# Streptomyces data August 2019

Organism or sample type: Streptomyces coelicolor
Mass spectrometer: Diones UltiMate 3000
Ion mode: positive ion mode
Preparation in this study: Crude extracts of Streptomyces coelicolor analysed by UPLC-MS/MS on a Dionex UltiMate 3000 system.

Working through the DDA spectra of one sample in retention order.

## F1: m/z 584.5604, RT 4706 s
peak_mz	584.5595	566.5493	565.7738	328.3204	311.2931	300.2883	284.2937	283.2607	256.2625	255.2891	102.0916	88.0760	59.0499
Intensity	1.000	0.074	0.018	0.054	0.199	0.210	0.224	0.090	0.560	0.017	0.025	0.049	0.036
label	C36H74NO4+ (precursor)	C36H72NO3+ (H2O lost)	-	C20H42NO2+	C20H39O2+	C18H38NO2+	C18H38NO+	C18H35O2+	C16H34NO+	-	C5H12NO+	C4H10NO+	C3H7O+
What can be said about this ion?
The ion is C36H74NO4+.

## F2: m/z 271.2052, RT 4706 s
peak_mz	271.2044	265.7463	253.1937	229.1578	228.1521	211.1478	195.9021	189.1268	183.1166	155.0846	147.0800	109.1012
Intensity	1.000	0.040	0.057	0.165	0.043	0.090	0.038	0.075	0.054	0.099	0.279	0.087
label	C19H27O+ (precursor)	-	C19H25+ (H2O lost)	C16H21O+ (C3H6 lost)	-	C16H19+ (C3H8O lost)	-	C13H17O+ (C6H10 lost)	C14H15+ (C5H12O lost)	C12H11+	C10H11O+	C8H13+
What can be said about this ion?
The ion is C19H27O+.

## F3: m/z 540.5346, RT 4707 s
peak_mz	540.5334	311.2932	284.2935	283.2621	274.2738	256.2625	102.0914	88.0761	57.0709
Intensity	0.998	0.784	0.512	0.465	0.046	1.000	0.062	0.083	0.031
label	C34H70NO3+ (precursor)	C20H39O2+	C18H38NO+	C18H35O2+	C16H36NO2+	C16H34NO+	C5H12NO+	C4H10NO+	-
Which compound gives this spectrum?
The ion is C34H70NO3+.

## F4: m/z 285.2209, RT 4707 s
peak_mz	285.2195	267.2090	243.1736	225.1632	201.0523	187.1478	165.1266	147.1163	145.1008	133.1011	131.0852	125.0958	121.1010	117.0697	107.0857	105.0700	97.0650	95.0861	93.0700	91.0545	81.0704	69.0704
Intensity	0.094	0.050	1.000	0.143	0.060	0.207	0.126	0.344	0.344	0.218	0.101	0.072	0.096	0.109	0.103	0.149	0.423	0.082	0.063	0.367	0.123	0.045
label	C20H29O+ (precursor)	C20H27+ (H2O lost)	C17H23O+ (C3H6 lost)	C17H21+ (C3H8O lost)	-	C14H19+ (C6H10O lost)	C11H17O+	C11H15+	C11H13+	C10H13+	C10H11+	C8H13O+	C9H13+	C9H9+	C8H11+	C8H9+	C6H9O+	C7H11+	C7H9+	C7H7+	C6H9+	C5H9+
Identity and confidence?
The ion is C20H29O+. Class: Prenol lipids.

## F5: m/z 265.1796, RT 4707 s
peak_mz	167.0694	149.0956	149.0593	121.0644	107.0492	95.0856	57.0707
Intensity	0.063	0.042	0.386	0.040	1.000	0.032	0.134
label	C9H11O3+ (C7H14 lost)	C10H13O+	C9H9O2+	-	C7H7O+	-	C4H9+
Best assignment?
Likely formula C16H24O3 ([M+H]+, ion C16H25O3+).
Ranked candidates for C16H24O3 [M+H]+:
- CCCCCCCOC(=O)CCc1ccc(O)cc1 (in silico) (0.07)
- propyl 3-(3-tert-butyl-4-hydroxyphenyl)propanoate, CCCOC(=O)CCc1ccc(O)c(C(C)(C)C)c1 (0.04)
- something else (0.89)

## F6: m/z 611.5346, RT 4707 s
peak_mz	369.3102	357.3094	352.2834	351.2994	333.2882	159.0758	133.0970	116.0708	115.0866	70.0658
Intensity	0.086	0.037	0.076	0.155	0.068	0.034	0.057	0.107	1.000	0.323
label	C21H41N2O3+	C20H41N2O3+	C21H38NO3+	C21H39N2O2+	C21H37N2O+	C6H11N2O3+	C5H13N2O2+	C5H10NO2+	C5H11N2O+	C4H8N+
Annotation?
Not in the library, but it fragments like a known compound (CCCCCCCCCCCCCCC(=O)OC(CCCCCCC)CCCCCCC(=O)NC(CCCN)C(=O)O) offset by +14.0157 = +CH2. Ion C36H71N2O5+, neutral C36H70N2O5. Probably one more CH2 (methylated form or homolog); the site is not known. Treat the relationship as a lead only.

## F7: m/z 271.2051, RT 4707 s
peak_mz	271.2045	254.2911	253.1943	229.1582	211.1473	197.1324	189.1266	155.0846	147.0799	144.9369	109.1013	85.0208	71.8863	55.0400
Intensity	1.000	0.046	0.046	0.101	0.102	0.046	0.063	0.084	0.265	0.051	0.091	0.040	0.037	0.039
label	C19H27O+ (precursor)	-	C19H25+ (H2O lost)	C16H21O+ (C3H6 lost)	C16H19+ (C3H8O lost)	C15H17+ (C4H10O lost)	C13H17O+ (C6H10 lost)	C12H11+	C10H11O+	-	C8H13+	-	-	-
Identity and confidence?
The ion is C19H27O+.

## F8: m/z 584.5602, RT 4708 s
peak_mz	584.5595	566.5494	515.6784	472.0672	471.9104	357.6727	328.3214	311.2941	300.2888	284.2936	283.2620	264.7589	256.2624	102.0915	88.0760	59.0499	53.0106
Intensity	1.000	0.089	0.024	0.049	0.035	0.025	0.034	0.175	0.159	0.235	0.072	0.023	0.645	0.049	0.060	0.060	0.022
label	C36H74NO4+ (precursor)	C36H72NO3+ (H2O lost)	-	-	-	-	C20H42NO2+	C20H39O2+	C18H38NO2+	C18H38NO+	C18H35O2+	-	C16H34NO+	C5H12NO+	C4H10NO+	C3H7O+	-
Annotation?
The ion is C36H74NO4+.
